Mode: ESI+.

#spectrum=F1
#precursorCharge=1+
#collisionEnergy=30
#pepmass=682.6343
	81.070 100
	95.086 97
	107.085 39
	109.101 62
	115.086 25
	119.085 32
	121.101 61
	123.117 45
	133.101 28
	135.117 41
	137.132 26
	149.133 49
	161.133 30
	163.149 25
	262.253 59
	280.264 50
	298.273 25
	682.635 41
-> Formula only (level 4): ion C42H84NO5+; adduct uncertain. Observed at 407 s.
Assigned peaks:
  81.070 C6H9+
  95.086 C7H11+
  107.085 C8H11+
  109.101 C8H13+
  119.085 C9H11+
  121.101 C9H13+
  123.117 C9H15+
  133.101 C10H13+
  135.117 C10H15+
  137.132 C10H17+
  149.133 C11H17+
  161.133 C12H17+
  163.149 C12H19+
  262.253 C18H32N+
  280.264 C18H34NO+
  298.273 C18H36NO2+
  682.635 C42H84NO5+ precursor

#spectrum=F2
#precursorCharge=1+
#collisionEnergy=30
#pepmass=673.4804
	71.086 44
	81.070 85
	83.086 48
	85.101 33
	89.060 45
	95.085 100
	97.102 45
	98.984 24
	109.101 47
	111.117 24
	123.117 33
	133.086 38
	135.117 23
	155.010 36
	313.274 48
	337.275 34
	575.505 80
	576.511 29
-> Likely formula C37H69O8P ([M+H]+, ion C37H70O8P+). Likely class: Glycerophospholipids. Confidence 0.98. Observed at 409 s.
Assigned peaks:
  71.086 C5H11+
  81.070 C6H9+
  83.086 C6H11+
  85.101 C6H13+
  95.085 C7H11+
  97.102 C7H13+
  98.984 H4O4P+
  109.101 C8H13+
  111.117 C8H15+
  123.117 C9H15+
  135.117 C10H15+
  155.010 C3H8O5P+
  313.274 C19H37O3+
  337.275 C21H37O3+
  575.505 C37H67O4+ (H3PO4 lost)

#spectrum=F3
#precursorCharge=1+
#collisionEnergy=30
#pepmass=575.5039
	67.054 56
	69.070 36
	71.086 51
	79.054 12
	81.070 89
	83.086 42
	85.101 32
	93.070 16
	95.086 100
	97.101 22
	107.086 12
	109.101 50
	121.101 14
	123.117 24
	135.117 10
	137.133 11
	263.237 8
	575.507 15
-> The ion is C37H67O4+. Likely class: Glycerolipids. Confidence 1.00. Observed at 408 s.
Assigned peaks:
  67.054 C5H7+
  69.070 C5H9+
  71.086 C5H11+
  79.054 C6H7+
  81.070 C6H9+
  83.086 C6H11+
  85.101 C6H13+
  93.070 C7H9+
  95.086 C7H11+
  97.101 C7H13+
  107.086 C8H11+
  109.101 C8H13+
  121.101 C9H13+
  123.117 C9H15+
  135.117 C10H15+
  137.133 C10H17+
  263.237 C18H31O+
  575.507 C37H67O4+ precursor

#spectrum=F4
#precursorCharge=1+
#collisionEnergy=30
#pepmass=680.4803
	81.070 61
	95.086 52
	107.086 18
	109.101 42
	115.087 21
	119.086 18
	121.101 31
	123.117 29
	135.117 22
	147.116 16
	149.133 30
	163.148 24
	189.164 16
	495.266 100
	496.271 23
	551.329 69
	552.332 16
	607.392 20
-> The ion is C42H67NO4P+. This ion alone may not settle the call. Confidence 0.93. Observed at 412 s.
Assigned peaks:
  81.070 C6H9+
  95.086 C7H11+
  107.086 C8H11+
  109.101 C8H13+
  119.086 C9H11+
  121.101 C9H13+
  123.117 C9H15+
  135.117 C10H15+
  147.116 C11H15+
  149.133 C11H17+
  163.148 C12H19+
  189.164 C14H21+
  495.266 C30H40O4P+ (C12H27N lost)
  551.329 C34H48O4P+ (C8H19N lost)
  607.392 C38H56O4P+ (C4H11N lost)

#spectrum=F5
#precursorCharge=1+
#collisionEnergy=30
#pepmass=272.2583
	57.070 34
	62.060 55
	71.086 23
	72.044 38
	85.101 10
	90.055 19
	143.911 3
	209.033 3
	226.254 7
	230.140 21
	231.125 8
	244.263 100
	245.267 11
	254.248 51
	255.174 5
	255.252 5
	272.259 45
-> [M+H]+ of NAE 14:0, C16H33NO2 (rule-based lipid annotation). Observed at 413 s.
Assigned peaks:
  57.070 C4H9+
  62.060 C2H8NO+
  71.086 C5H11+
  72.044 C3H6NO+
  85.101 C6H13+ (C10H21NO2 lost)
  90.055 C3H8NO2+ (C13H26 lost)
  244.263 C15H34NO+ (CO lost)
  254.248 C16H32NO+ (H2O lost)
  272.259 C16H34NO2+ precursor

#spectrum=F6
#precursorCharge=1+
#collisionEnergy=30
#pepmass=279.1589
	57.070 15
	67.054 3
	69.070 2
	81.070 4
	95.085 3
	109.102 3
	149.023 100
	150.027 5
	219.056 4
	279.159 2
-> The ion is C16H23O4+. Likely class: Benzene and substituted derivatives. Confidence 1.00. Observed at 404 s.
Assigned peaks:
  57.070 C4H9+
  81.070 C6H9+ (C10H14O4 lost)
  149.023 C8H5O3+ (C8H18O lost)
  279.159 C16H23O4+ precursor

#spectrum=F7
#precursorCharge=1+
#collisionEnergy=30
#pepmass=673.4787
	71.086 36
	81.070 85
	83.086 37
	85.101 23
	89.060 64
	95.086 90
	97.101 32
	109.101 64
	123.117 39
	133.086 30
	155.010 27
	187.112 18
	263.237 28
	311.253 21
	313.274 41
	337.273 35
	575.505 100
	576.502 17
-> Likely formula C37H69O8P ([M+H]+, ion C37H70O8P+). Likely class: Glycerophospholipids. Confidence 0.97. Observed at 413 s.
Assigned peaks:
  71.086 C5H11+
  81.070 C6H9+
  83.086 C6H11+
  85.101 C6H13+
  95.086 C7H11+
  97.101 C7H13+
  109.101 C8H13+
  123.117 C9H15+
  155.010 C3H8O5P+
  187.112 C13H15O+
  263.237 C18H31O+
  313.274 C19H37O3+
  337.273 C21H37O3+
  575.505 C37H67O4+ (H3PO4 lost)

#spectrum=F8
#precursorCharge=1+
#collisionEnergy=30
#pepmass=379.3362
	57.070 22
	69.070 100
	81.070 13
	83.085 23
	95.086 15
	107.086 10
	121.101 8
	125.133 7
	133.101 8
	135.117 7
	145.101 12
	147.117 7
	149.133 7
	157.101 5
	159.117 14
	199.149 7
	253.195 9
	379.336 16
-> The ion is C28H43+. Confidence 1.00. Observed at 404 s.
Assigned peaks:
  57.070 C4H9+
  69.070 C5H9+
  81.070 C6H9+
  83.085 C6H11+
  95.086 C7H11+
  107.086 C8H11+
  121.101 C9H13+
  125.133 C9H17+
  133.101 C10H13+
  135.117 C10H15+
  145.101 C11H13+
  147.117 C11H15+
  149.133 C11H17+
  157.101 C12H13+
  159.117 C12H15+
  199.149 C15H19+ (C13H24 lost)
  253.195 C19H25+ (C9H18 lost)
  379.336 C28H43+ precursor
Chance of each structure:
  0.26 Ergosterol, CC(C)C(C)C=CC(C)C1CCC2C3=CC=C4CC(O)CCC4(C)C3CCC21C as [M+H-H2O]+
  0.08 CC(C)C(C)C=CC(C)C1CCC2C3C(O)C=C4CC(O)CCC4(C)C3CCC12C as [M+H-2H2O]+
  0.04 CC1=C(C=CC2=CCCC3(C)C2CCC3C(C)C=CC(C)C(C)C)CC(O)CC1 as [M+H-H2O]+
  0.03 ergosta-7,22-diene-3beta,6beta-diol, CC(C)C(C)C=CC(C)C1CCC2C3=CC(O)C4CC(O)CCC4(C)C3CCC21C as [M+H-2H2O]+
  0.59 something else

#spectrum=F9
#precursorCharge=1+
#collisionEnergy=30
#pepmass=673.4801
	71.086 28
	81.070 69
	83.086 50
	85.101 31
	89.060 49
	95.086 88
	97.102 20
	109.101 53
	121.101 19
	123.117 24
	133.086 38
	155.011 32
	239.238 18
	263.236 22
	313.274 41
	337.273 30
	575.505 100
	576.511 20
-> Likely formula C37H69O8P ([M+H]+, ion C37H70O8P+). Likely class: Glycerophospholipids. Confidence 0.97. Observed at 413 s.
Assigned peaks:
  71.086 C5H11+
  81.070 C6H9+
  83.086 C6H11+
  85.101 C6H13+
  95.086 C7H11+
  97.102 C7H13+
  109.101 C8H13+
  121.101 C9H13+
  123.117 C9H15+
  155.011 C3H8O5P+
  239.238 C16H31O+
  313.274 C19H37O3+
  575.505 C37H67O4+ (H3PO4 lost)
  576.511 C37H68O4+•

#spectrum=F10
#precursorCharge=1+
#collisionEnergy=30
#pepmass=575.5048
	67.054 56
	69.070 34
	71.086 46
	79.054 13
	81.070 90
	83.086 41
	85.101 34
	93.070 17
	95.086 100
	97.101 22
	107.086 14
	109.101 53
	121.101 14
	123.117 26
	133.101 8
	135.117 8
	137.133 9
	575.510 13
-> The ion is C37H67O4+. Likely class: Glycerolipids. Confidence 1.00. Observed at 401 s.
Assigned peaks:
  67.054 C5H7+
  69.070 C5H9+
  71.086 C5H11+
  79.054 C6H7+
  81.070 C6H9+
  83.086 C6H11+
  85.101 C6H13+
  93.070 C7H9+
  95.086 C7H11+
  97.101 C7H13+
  107.086 C8H11+
  109.101 C8H13+
  121.101 C9H13+
  123.117 C9H15+
  133.101 C10H13+
  135.117 C10H15+
  137.133 C10H17+
  575.510 C37H67O4+ precursor

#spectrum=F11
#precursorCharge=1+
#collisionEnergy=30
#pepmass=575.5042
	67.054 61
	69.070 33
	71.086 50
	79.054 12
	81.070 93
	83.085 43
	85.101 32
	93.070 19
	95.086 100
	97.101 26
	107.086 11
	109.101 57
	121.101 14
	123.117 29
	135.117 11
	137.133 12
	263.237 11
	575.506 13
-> The ion is C37H67O4+. Likely class: Glycerolipids. Confidence 1.00. Observed at 413 s.
Assigned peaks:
  67.054 C5H7+
  69.070 C5H9+
  71.086 C5H11+
  79.054 C6H7+
  81.070 C6H9+
  83.085 C6H11+
  85.101 C6H13+
  93.070 C7H9+
  95.086 C7H11+
  97.101 C7H13+
  107.086 C8H11+
  109.101 C8H13+
  121.101 C9H13+
  123.117 C9H15+
  135.117 C10H15+
  137.133 C10H17+
  263.237 C18H31O+
  575.506 C37H67O4+ precursor

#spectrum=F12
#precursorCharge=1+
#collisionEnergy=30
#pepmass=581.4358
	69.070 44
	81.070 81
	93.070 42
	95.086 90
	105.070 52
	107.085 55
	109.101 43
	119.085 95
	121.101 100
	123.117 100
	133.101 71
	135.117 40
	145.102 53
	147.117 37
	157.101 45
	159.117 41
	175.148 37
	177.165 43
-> Ion formula probably C41H57O2+. Confidence 0.72. Observed at 411 s.
Assigned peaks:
  69.070 C5H9+
  81.070 C6H9+
  93.070 C7H9+
  95.086 C7H11+
  105.070 C8H9+
  107.085 C8H11+
  109.101 C8H13+
  119.085 C9H11+
  121.101 C9H13+
  123.117 C9H15+
  133.101 C10H13+
  135.117 C10H15+
  145.102 C11H13+
  147.117 C11H15+
  157.101 C12H13+
  159.117 C12H15+
  175.148 C13H19+
  177.165 C13H21+

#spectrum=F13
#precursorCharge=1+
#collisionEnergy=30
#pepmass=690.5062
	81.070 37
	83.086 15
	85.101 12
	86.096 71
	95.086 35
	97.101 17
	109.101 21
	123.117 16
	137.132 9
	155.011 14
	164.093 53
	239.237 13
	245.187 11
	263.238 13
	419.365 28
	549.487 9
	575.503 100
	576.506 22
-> The ion is C37H73NO8P+. Likely class: Glycerophospholipids. Confidence 0.98. Observed at 412 s.
Assigned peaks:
  81.070 C6H9+
  83.086 C6H11+
  85.101 C6H13+
  95.086 C7H11+
  97.101 C7H13+
  109.101 C8H13+
  123.117 C9H15+
  137.132 C10H17+
  155.011 C3H8O5P+
  239.237 C16H31O+
  263.238 C18H31O+
  419.365 C24H52O3P+
  549.487 C35H65O4+ (C2H8NO4P lost)

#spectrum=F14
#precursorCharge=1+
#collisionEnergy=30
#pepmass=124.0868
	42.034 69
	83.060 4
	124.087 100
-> Likely formula C6H9N3 ([M+H]+, ion C6H10N3+). Confidence 0.92. Observed at 404 s.
Assigned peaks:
  42.034 C2H4N+ (C4H6N2 lost)
  83.060 C4H7N2+ (C2H3N lost)
  124.087 C6H10N3+ precursor
Chance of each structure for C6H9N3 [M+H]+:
  0.43 2,4,6-trimethyl-1,3,5-triazine, Cc1nc(C)nc(C)n1
  0.10 3,3'-Iminobispropanenitrile, N#CCCNCCC#N
  0.03 2,5-dimethylpyrimidin-4-amine, Cc1ncc(C)c(N)n1
  0.44 something else

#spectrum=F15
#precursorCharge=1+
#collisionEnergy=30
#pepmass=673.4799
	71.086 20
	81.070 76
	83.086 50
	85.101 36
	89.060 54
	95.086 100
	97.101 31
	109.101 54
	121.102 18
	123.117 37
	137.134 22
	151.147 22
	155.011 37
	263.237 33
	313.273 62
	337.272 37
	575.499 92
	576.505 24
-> Likely formula C37H69O8P ([M+H]+, ion C37H70O8P+). Confidence 0.95. Observed at 404 s.
Assigned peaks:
  71.086 C5H11+
  81.070 C6H9+
  83.086 C6H11+
  85.101 C6H13+
  95.086 C7H11+
  97.101 C7H13+
  109.101 C8H13+
  121.102 C9H13+
  123.117 C9H15+
  151.147 C11H19+
  155.011 C3H8O5P+
  263.237 C18H31O+
  313.273 C19H37O3+

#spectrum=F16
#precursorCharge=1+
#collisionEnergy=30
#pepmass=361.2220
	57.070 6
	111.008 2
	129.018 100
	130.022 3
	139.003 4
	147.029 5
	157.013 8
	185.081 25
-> Level 2: Tributyl citrate | C18H32O7 | [M+H]+ | CCCCOC(=O)CC(O)(CC(=O)OCCCC)C(=O)OCCCC. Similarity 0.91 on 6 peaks. Observed at 403 s.
Assigned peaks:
  57.070 C4H9+
  111.008 C5H3O3+
  129.018 C5H5O4+
  157.013 C6H5O5+
  185.081 C9H13O4+ (C9H20O3 lost)

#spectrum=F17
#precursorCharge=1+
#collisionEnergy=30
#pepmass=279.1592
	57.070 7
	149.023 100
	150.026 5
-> The ion is C16H23O4+. Likely class: Benzene and substituted derivatives. Confidence 1.00. Observed at 410 s.
Assigned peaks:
  57.070 C4H9+
  149.023 C8H5O3+ (C8H18O lost)

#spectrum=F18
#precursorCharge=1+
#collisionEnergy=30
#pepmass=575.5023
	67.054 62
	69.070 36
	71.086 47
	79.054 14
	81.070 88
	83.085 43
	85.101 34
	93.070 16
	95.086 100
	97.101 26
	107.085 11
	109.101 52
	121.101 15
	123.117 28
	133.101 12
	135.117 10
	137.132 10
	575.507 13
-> The ion is C37H67O4+. Likely class: Glycerolipids. Confidence 1.00. Observed at 413 s.
Assigned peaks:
  67.054 C5H7+
  69.070 C5H9+
  71.086 C5H11+
  79.054 C6H7+
  81.070 C6H9+
  83.085 C6H11+
  85.101 C6H13+
  93.070 C7H9+
  95.086 C7H11+
  97.101 C7H13+
  107.085 C8H11+
  109.101 C8H13+
  121.101 C9H13+
  123.117 C9H15+
  133.101 C10H13+
  135.117 C10H15+
  137.132 C10H17+
  575.507 C37H67O4+ precursor

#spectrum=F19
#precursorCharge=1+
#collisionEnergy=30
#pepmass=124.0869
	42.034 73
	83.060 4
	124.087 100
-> Likely formula C6H9N3 ([M+H]+, ion C6H10N3+). Confidence 0.92. Observed at 413 s.
Assigned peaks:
  42.034 C2H4N+ (C4H6N2 lost)
  83.060 C4H7N2+ (C2H3N lost)
  124.087 C6H10N3+ precursor
Chance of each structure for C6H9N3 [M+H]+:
  0.43 2,4,6-trimethyl-1,3,5-triazine, Cc1nc(C)nc(C)n1
  0.10 3,3'-Iminobispropanenitrile, N#CCCNCCC#N
  0.03 2,5-dimethylpyrimidin-4-amine, Cc1ncc(C)c(N)n1
  0.44 something else

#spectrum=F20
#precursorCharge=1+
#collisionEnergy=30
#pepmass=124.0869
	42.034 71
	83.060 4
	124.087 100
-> Likely formula C6H9N3 ([M+H]+, ion C6H10N3+). Confidence 0.92. Observed at 409 s.
Assigned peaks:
  42.034 C2H4N+ (C4H6N2 lost)
  83.060 C4H7N2+ (C2H3N lost)
  124.087 C6H10N3+ precursor
Chance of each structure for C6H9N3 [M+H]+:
  0.43 2,4,6-trimethyl-1,3,5-triazine, Cc1nc(C)nc(C)n1
  0.10 3,3'-Iminobispropanenitrile, N#CCCNCCC#N
  0.03 2,5-dimethylpyrimidin-4-amine, Cc1ncc(C)c(N)n1
  0.44 something else

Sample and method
MS platform: Thermo Orbitrap Exploris 120
Study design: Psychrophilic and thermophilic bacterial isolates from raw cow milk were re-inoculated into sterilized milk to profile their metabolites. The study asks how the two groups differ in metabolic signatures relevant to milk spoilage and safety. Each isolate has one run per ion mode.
Strain: isolate ER1
Treatment: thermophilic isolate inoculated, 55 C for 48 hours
Method: positive ion mode
Group: thermophile
Material: sterilized milk culture
Data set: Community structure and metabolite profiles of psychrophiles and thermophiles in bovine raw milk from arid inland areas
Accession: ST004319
